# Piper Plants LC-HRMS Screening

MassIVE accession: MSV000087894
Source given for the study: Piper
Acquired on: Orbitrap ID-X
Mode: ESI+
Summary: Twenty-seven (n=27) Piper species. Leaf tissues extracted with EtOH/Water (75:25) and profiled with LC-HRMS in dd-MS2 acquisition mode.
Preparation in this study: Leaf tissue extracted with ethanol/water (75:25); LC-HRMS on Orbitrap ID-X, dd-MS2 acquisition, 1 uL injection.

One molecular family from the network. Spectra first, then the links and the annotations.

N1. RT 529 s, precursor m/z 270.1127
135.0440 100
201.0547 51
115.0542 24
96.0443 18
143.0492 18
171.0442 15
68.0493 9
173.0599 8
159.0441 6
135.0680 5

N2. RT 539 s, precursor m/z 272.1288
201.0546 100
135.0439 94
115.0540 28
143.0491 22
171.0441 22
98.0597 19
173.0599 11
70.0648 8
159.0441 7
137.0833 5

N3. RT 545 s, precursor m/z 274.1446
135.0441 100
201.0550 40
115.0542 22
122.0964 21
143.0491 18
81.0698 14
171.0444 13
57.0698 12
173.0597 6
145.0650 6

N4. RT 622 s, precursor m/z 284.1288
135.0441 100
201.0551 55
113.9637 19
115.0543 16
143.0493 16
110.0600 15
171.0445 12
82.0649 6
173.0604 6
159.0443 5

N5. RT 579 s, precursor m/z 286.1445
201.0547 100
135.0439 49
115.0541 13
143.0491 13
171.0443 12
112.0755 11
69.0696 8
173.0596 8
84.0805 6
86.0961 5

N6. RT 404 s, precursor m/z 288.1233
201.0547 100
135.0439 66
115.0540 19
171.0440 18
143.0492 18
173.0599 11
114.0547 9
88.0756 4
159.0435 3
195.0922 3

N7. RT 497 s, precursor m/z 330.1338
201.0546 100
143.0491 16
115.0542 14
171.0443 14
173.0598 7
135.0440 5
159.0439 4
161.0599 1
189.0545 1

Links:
N5 - N2: 14.0157 (+CH2)
N6 - N5: 1.9788 (+O -CH2)
N5 - N1: 16.0318 (+CH4)
N5 - N4: 2.0157 (+H2)
N7 - N5: 43.9893 (+CO2)
N5 - N3: 11.9999 (+C)

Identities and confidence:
N5: Putatively Piperine (C17H19NO3, [M+H]+): O=C(C=CC=Cc1ccc2c(c1)OCO2)N1CCCCC1
N2: Putatively Piperyline (C16H17NO3, [M+H]+): O=C(C=CC=Cc1ccc2c(c1)OCO2)N1CCCC1
N6: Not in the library, but it fragments like Piperine (O=C(C=CC=Cc1ccc2c(c1)OCO2)N1CCCCC1) offset by +1.9793 = +O -CH2. Ion C16H18NO4+, neutral C16H17NO4.
N1: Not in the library, but it fragments like Piperine (O=C(C=CC=Cc1ccc2c(c1)OCO2)N1CCCCC1) offset by -16.0313 = -CH4. Ion C16H16NO3+, neutral C16H15NO3.
N4: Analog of Piperine (O=C(C=CC=Cc1ccc2c(c1)OCO2)N1CCCCC1); mass difference -2.0157, -H2. Likely C17H17NO3, observed as [M+H]+. Suggests two fewer hydrogens (one more ring or double bond). The scaffold is a hypothesis.
N7: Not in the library, but it fragments like Piperyline (O=C(C=CC=Cc1ccc2c(c1)OCO2)N1CCCC1) offset by +58.0055 = +C2H2O2. Likely C18H19NO5, observed as [M+H]+. Treat the relationship as a lead only.
N3: Tentative: Piperlonguminine (C16H19NO3, [M+H]+), CC(C)CNC(=O)C=CC=Cc1ccc2c(c1)OCO2, or a close isomer.
